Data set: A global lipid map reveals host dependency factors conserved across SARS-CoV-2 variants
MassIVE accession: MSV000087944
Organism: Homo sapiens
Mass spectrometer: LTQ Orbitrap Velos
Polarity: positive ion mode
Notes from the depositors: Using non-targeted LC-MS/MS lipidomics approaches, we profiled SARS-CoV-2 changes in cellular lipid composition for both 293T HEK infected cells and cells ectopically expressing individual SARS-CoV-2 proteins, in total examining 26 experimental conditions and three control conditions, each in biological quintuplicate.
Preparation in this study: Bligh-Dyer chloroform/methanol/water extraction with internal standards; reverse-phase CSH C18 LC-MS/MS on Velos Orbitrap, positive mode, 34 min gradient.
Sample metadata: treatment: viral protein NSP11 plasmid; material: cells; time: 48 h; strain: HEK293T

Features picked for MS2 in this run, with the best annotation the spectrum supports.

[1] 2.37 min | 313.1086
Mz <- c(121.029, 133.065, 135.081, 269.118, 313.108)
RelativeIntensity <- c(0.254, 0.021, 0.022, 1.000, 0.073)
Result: Ion formula C18H17O5+; adduct and structure open.
Assigned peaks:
- 121.029 C7H5O2+
- 269.118 C17H17O3+ loss of CO2
- 313.108 C18H17O5+ (precursor)

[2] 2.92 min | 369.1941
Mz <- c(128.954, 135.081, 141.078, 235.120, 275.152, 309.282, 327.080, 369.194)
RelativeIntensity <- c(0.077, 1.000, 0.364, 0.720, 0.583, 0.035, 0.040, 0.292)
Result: Best ion formula, uncertain: C20H25N4O3+.
Assigned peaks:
- 135.081 C9H11O+
- 141.078 C5H9N4O+
- 235.120 C11H15N4O2+
- 275.152 C14H19N4O2+ loss of C6H6O
- 369.194 C20H25N4O3+ (precursor)

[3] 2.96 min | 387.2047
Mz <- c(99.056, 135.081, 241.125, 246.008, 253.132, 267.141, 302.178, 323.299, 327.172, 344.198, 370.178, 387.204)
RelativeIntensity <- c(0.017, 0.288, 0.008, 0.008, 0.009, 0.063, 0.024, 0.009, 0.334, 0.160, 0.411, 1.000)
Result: Likely formula C20H26N4O4 ([M+H]+, ion C20H27N4O4+).
Assigned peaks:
- 99.056 C4H7N2O+
- 135.081 C9H11O+
- 302.178 C18H24NO3+ loss of C2H3N3O
- 327.172 C19H23N2O3+ loss of CH4N2O
- 344.198 C19H26N3O3+ loss of HNCO
- 370.178 C20H24N3O4+ loss of NH3
- 387.204 C20H27N4O4+ (precursor)

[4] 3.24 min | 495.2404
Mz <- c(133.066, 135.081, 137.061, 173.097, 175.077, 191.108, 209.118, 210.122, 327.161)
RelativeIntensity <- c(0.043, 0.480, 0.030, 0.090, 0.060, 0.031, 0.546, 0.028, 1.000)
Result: Ion formula C29H35O7+; adduct and structure open. Likely class: Benzene and substituted derivatives.
Assigned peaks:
- 133.066 C9H9O+
- 135.081 C9H11O+
- 173.097 C12H13O+
- 175.077 C11H11O2+
- 209.118 C12H17O3+
- 327.161 C20H23O4+

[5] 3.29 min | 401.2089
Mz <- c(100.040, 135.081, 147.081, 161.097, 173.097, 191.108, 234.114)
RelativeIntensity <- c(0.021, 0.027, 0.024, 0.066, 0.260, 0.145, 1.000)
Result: Likely formula C22H28N2O5 ([M+H]+, ion C22H29N2O5+).
Possible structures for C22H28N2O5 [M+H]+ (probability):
- CC(Cc1ccc(OCC2CNC(=O)O2)cc1)NCC(O)COc1ccccc1 (in silico) 0.20
- none of these 0.80
Assigned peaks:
- 161.097 C11H13O+
- 173.097 C12H13O+
- 191.108 C12H15O2+
- 234.114 C13H16NO3+

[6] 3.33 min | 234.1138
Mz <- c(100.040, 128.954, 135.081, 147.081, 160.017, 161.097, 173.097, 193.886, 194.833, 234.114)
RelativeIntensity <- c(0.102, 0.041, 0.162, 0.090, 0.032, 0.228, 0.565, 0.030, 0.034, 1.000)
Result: Ion formula C13H16NO3+; adduct and structure open.
Assigned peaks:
- 100.040 C4H6NO2+
- 135.081 C9H11O+ loss of C4H5NO2
- 147.081 C10H11O+ loss of C3H5NO2
- 161.097 C11H13O+ loss of C2H3NO2
- 173.097 C12H13O+ loss of CH3NO2
- 234.114 C13H16NO3+ (precursor)

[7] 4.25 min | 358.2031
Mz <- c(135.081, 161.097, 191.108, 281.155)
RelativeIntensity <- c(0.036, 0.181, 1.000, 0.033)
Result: Ion formula C21H28NO4+; adduct and structure open. Likely class: Benzene and substituted derivatives.
Assigned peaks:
- 161.097 C11H13O+
- 191.108 C12H15O2+

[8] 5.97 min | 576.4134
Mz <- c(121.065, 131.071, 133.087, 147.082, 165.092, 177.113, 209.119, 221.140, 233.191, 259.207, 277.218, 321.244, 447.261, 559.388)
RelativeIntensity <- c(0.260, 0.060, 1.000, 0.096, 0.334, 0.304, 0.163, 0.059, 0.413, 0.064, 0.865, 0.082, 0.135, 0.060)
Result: Ion formula C30H58NO9+; adduct and structure open. Likely class: Benzene and substituted derivatives.
Assigned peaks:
- 121.065 C8H9O+
- 131.071 C6H11O3+
- 133.087 C6H13O3+
- 147.082 C10H11O+
- 165.092 C10H13O2+
- 177.113 C8H17O4+
- 209.119 C12H17O3+
- 221.140 C10H21O5+
- 233.191 C16H25O+
- 259.207 C18H27O+
- 277.218 C18H29O2+
- 447.261 C22H39O9+
- 559.388 C30H55O9+ loss of NH3
